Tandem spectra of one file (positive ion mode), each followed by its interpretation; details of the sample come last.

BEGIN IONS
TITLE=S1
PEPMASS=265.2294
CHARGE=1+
234.1866 999 C15H24NO+
265.2293 706 C16H29N2O+ precursor
208.1706 439 C13H22NO+
196.1711 64 C12H22NO+
222.1863 59 C14H24NO+
190.1605 52 C13H20N+
120.0815 47 C8H10N+
248.2011 44
177.0926 31
132.9216 27
END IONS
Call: Ion C16H29N2O+; neutral C16H28N2O, RDBE 4; structure open. Observed at 3.2 min.

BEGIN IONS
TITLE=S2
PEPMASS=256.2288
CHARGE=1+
256.2288 999 C15H30NO2+ precursor
224.2022 540 C14H26NO+
111.1173 123 C8H15+
121.1018 72 C9H13+
95.0860 65 C7H11+
139.1127 64 C9H15O+
153.1290 59 C10H17O+
150.1288 50
238.2187 47 C15H28NO+
156.1393 40 C9H18NO+
206.1922 32 C14H24N+
136.1132 30 C9H14N+
143.1443 30 C9H19O+
133.0435 18
END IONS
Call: Best ion formula, uncertain: C15H30NO2+. Observed at 3.4 min.

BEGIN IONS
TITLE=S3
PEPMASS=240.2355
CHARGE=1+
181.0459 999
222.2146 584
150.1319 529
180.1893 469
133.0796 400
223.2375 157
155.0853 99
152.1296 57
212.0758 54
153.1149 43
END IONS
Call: Unknown. Observed at 4.8 min.

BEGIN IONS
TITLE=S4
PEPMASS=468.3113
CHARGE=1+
184.0744 999 C5H15NO4P+
104.1075 538 C5H14NO+
468.3111 260 C22H47NO7P+ precursor
450.3009 93 C22H45NO6P+
285.2443 38
258.1112 27
END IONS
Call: Level 3: LPC 14:0 | C22H46NO7P | [M+H]+. Observed at 6.3 min.

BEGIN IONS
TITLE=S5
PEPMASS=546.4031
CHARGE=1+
133.0868 999
291.2336 789 C19H31O2+
247.2074 491 C17H27O+
165.0922 479 C10H13O2+
121.0654 325 C8H9O+
177.1135 226
209.1189 209 C12H17O3+
403.2373 142
149.0977 114 C10H13O+
529.3752 111 C29H53O8+
131.0711 92 C6H11O3+
147.0816 87 C10H11O+
335.2659 82
410.2422 60
END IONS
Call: Composition C29H56NO8+; not identified further. Observed at 13.0 min.

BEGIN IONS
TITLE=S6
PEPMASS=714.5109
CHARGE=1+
573.4909 999 C37H65O4+
184.0743 905 C5H15NO4P+
237.2227 103 C16H29O+
95.0860 97 C7H11+
263.2383 72 C18H31O+
121.1019 69 C9H13+
109.1017 62 C8H13+
135.1177 59 C10H15+
123.1174 52 C9H15+
97.1016 49 C7H13+
137.1336 41 C10H17+
306.2822 38
311.2617 37
219.2131 32
END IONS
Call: Composition C39H73NO8P+; not identified further. Likely class: Glycerophospholipids. Observed at 17.8 min.

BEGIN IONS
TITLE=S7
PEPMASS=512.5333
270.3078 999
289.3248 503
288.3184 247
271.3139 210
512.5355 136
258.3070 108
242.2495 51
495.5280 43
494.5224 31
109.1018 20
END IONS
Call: Not annotated. Observed at 20.0 min.

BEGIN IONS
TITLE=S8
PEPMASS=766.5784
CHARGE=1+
184.0743 999 C5H15NO4P+
625.5222 119
341.3067 109 C21H41O3+
95.0859 24
264.2699 24
END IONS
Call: Level 3: PC O-36:5 | C44H80NO7P | [M+H]+. Sum composition; the individual chains are not resolved. Observed at 20.0 min.

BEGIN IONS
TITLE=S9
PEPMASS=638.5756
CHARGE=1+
339.2932 999 C24H37N+•
603.5381 669 C39H71O4+
621.5635 426
620.8979 86
367.4121 33
END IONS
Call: Composition C39H76NO5+; not identified further. Likely class: Glycerolipids. Observed at 23.5 min.

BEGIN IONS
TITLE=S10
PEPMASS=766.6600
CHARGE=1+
264.2706 999 C18H34N+
252.2706 124 C17H34N+
282.2813 115 C18H36NO+
588.6121 44 C40H78NO+
604.6074 32
586.5964 27
340.3599 25
265.2743 24
END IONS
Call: Composition C46H88NO7+; not identified further. Likely class: Sphingolipids. Observed at 23.7 min.

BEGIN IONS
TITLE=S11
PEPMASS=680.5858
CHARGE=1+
491.4125 999 C31H55O4+
383.3179 627 C23H43O4+
155.1441 312 C10H19O+
95.0861 154 C7H11+
263.2385 102 C18H31O+
137.1333 73 C10H17+
109.1018 50 C8H13+
229.1811 45 C13H25O3+
123.1176 37
245.2276 31
121.1019 20
END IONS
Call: [M+NH4]+ of TG 38:2, C41H74O6 (rule-based lipid annotation). Observed at 23.9 min.

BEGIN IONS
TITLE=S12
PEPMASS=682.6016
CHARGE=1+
493.4282 999 C31H57O4+
383.3180 647 C23H43O4+
155.1440 254 C10H19O+
95.0861 107 C7H11+
265.2546 92 C18H33O+
137.1332 49 C10H17+
311.2966 46 C20H39O2+
297.2803 41 C19H37O2+
229.1818 31
97.1018 26
247.2440 26
135.1176 23
121.1020 21
END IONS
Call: [M+NH4]+ of TG 38:1, C41H76O6 (rule-based lipid annotation). Observed at 24.7 min.

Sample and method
Sample origin: Homo sapiens
Acquired on: LTQ Orbitrap Velos
Strain: HEK293T
Material: cells
Treatment: viral protein NSP13 plasmid
Time: 48 h
Dataset: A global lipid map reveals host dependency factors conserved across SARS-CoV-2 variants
